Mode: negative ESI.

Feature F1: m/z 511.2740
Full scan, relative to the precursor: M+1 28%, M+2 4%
strong (>30%): 511.272 [C27H43O7S- precursor]
medium (5-30%): 96.960 [HO4S-]
weak (<5%): 56.922 79.957 287.131 377.270 [C23H37O4-] 407.278 493.317
Interpretation: Likely formula C27H44O7S ([M-H]-, ion C27H43O7S-). Likely class: Steroids and steroid derivatives. Observed at 12.0 min. Collision energy 30.
Structure candidates for C27H44O7S [M-H]-, most likely first: eurysterol B sulfonic acid, CC(C)CC=CC(C)C1CCC2C1(C)CCC1C23CC(O)C2(O)CC(OS(=O)(=O)O)CCC12CO3: 0.34 | CC(C)C(O)C(=O)CC(C)C1CCC2C3CC(O)C4CC(OS(=O)(=O)O)CCC4(C)C3=CCC12C: 0.11 | CC(C)CC(=O)CC(C)(O)C1CCC2C3CC(O)C4CC(OS(=O)(=O)O)CCC4(C)C3=CCC21C: 0.10 | CC(C)CC1OC1C(C)C1CCC2C3=CCC4C(OS(=O)(=O)O)C(O)C(O)CC4(C)C3CCC21C: 0.08 | other: 0.37

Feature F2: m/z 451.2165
strong (>30%): 96.960 [HO4S-] 405.265 451.216 [C24H35O6S- precursor]
medium (5-30%): 68.003
weak (<5%): 406.268
Interpretation: Likely formula C24H36O6S ([M-H]-, ion C24H35O6S-). Likely class: Steroids and steroid derivatives. Observed at 12.0 min. Collision energy 30.

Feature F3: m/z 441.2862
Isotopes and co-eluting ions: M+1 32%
strong (>30%): 441.286 [C24H41O7- precursor]
medium (5-30%): 101.024 [C4H5O3-] 251.202 [C16H27O2-] 423.275 [C24H39O6-]
weak (<5%): 59.014 [C2H3O2-] 71.014 [C3H3O2-] 73.029 [C3H5O2-] 83.050 [C5H7O-] 84.009 96.960 129.092 [C7H13O2-] 145.051 [C6H9O4-] 306.177 397.297 [C23H41O5-]
Interpretation: Likely formula C24H42O7 ([M-H]-, ion C24H41O7-). Observed at 12.0 min. Collision energy 30.

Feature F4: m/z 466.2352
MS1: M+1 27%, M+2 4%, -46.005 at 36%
strong (>30%): 259.181 [C16H23N2O-] 291.172 [C16H23N2O3-] 420.230 [C25H30N3O3-]
medium (5-30%): 96.960 116.051 [C8H6N-] 124.077 [C7H10NO-] 134.098 [C9H12N-] 292.175
weak (<5%): 59.014 [C2H3O2-] 165.104 [C9H13N2O-] 219.151 [C13H19N2O-] 247.182 260.185 421.231
Interpretation: Ion formula C26H32N3O5-; adduct and structure open. Likely class: Indoles and derivatives. Observed at 11.9 min. Collision energy 30.

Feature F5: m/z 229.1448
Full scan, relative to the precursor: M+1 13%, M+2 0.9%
strong (>30%): 211.134 [C12H19O3-] 229.145 [C12H21O4- precursor]
medium (5-30%): 167.144 [C11H19O-]
weak (<5%): 141.960 224.073
Interpretation: Likely formula C12H22O4 ([M-H]-, ion C12H21O4-). Observed at 11.6 min. Collision energy 30.
Structure candidates for C12H22O4 [M-H]-, most likely first: Dodecanedioic acid, O=C(O)CCCCCCCCCCC(=O)O: 0.16 | other: 0.84

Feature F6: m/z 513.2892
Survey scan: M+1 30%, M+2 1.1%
strong (>30%): 96.960 [HO4S-] 513.286 [C27H45O7S- precursor]
medium (5-30%): 57.035 [C3H5O-]
weak (<5%): 67.882 467.338
Interpretation: Likely formula C27H46O7S ([M-H]-, ion C27H45O7S-). Likely class: Steroids and steroid derivatives. Observed at 11.7 min. Collision energy 30.
Structure candidates for C27H46O7S [M-H]-, most likely first: eurysterol A sulfonic acid, CC(C)CCCC(C)C1CCC2C1(C)CCC1C23CC(O)C2(O)CC(OS(=O)(=O)O)CCC12CO3: 0.11 | CC(C)CCCC(C)C1CCC2C3=CC(OS(=O)(=O)O)C4(O)CC(O)CCC4(C)C3(O)CCC21C: 0.11 | CC(C)CC(O)CC(C)C1CCC2C3CC4OC45C(O)C(OS(=O)(=O)O)CCC5(C)C3CCC12C: 0.05 | CC(CC=CC(C)C1CCC2C1(C)CCC1C3(C)CCC(O)CC3CC(O)C12O)COS(=O)(=O)O: 0.04 | other: 0.69

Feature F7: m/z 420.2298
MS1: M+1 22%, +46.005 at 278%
strong (>30%): 134.098 [C9H12N-] 259.182 [C16H23N2O-] 291.172 [C16H23N2O3-]
medium (5-30%): 59.014 [C2H3O2-] 116.051 [C8H6N-] 124.077 [C7H10NO-] 219.150 [C13H19N2O-] 292.175 420.230 [C25H30N3O3- precursor]
weak (<5%): 165.103 [C9H13N2O-] 247.182 [C15H23N2O-]
Interpretation: Precursor ion composition C25H30N3O3-; no structure assigned. Co-elutes with F4, which gives this ion as a fragment: possibly formed in the source. Observed at 11.9 min. Collision energy 30.

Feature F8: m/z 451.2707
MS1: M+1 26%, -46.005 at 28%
strong (>30%): 405.264 [C24H37O5-]
medium (5-30%): 406.268
weak (<5%): 451.267 [C25H39O7- precursor]
Interpretation: Ion formula C25H39O7-; adduct and structure open. Likely class: Steroids and steroid derivatives. Observed at 11.8 min. Collision energy 30.

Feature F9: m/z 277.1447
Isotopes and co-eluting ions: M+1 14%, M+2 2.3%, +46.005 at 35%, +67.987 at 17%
strong (>30%): 99.045 [C5H7O2-] 233.155 [C15H21O2-] 277.144 [C16H21O4- precursor]
medium (5-30%): 67.885 137.060 [C8H9O2-] 150.068 [C9H10O2-•] 163.076 164.084 165.092 [C10H13O2-] 167.108 [C10H15O2-] 205.123 [C13H17O2-] 218.130 234.158 247.134 [C15H19O3-]
Interpretation: Tentative: alpha-Cehc (C16H22O4, [M-H]-), Cc1c(C)c2c(c(C)c1O)CCC(C)(CCC(=O)O)O2, or a close isomer. Compound class: Organoheterocyclic compounds > Benzopyrans. Observed at 11.7 min. Collision energy 30.

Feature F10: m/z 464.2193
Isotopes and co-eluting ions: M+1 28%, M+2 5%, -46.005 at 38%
strong (>30%): 120.082 [C8H10N-] 124.077 [C7H10NO-] 164.072 [C9H10NO2-] 257.166 [C16H21N2O-] 289.156 [C16H21N2O3-] 418.214 [C25H28N3O3-]
medium (5-30%): 96.960 97.017 116.051 [C8H6N-] 134.097 [C9H12N-] 152.071 [C8H10NO2-] 249.140 [C17H17N2-] 290.159 419.215
Interpretation: Ion formula C26H30N3O5-; adduct and structure open. Observed at 11.9 min. Collision energy 30.

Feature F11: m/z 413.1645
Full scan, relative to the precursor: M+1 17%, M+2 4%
strong (>30%): 79.957 413.162 [C20H29O7S- precursor]
medium (5-30%): 163.076 [C10H11O2-] 243.033 [C10H11O5S-] 333.208 [C20H29O4-]
weak (<5%): 71.934 80.965 [HO3S-] 96.960 [HO4S-] 111.135 150.067 215.996 313.703 333.242 395.242
Interpretation: Ion formula probably C20H29O7S-. Observed at 11.8 min. Collision energy 30.
Structure candidates for C20H30O7S [M-H]-, most likely first: C=C1CCC2C(C)(CO)C(OS(=O)(=O)O)CCC2(C)C1CCC1=CCOC1=O: 0.16 | other: 0.84

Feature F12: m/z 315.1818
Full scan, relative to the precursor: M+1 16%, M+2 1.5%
strong (>30%): 315.182 [C16H27O6- precursor]
medium (5-30%): 99.081 [C6H11O-] 115.040 [C5H7O3-] 151.077 [C9H11O2-] 153.092 [C9H13O2-] 171.103 [C9H15O3-] 215.093 [C10H15O5-]
weak (<5%): 59.014 [C2H3O2-] 70.022 71.050 [C4H7O-] 97.066 [C6H9O-] 135.082 [C9H11O-] 186.239 253.180 [C15H25O3-]
Interpretation: Likely formula C16H28O6 ([M-H]-, ion C16H27O6-). Observed at 12.0 min. Collision energy 30.

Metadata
Mass spectrometer: Thermo Scientific Q Exactive Plus
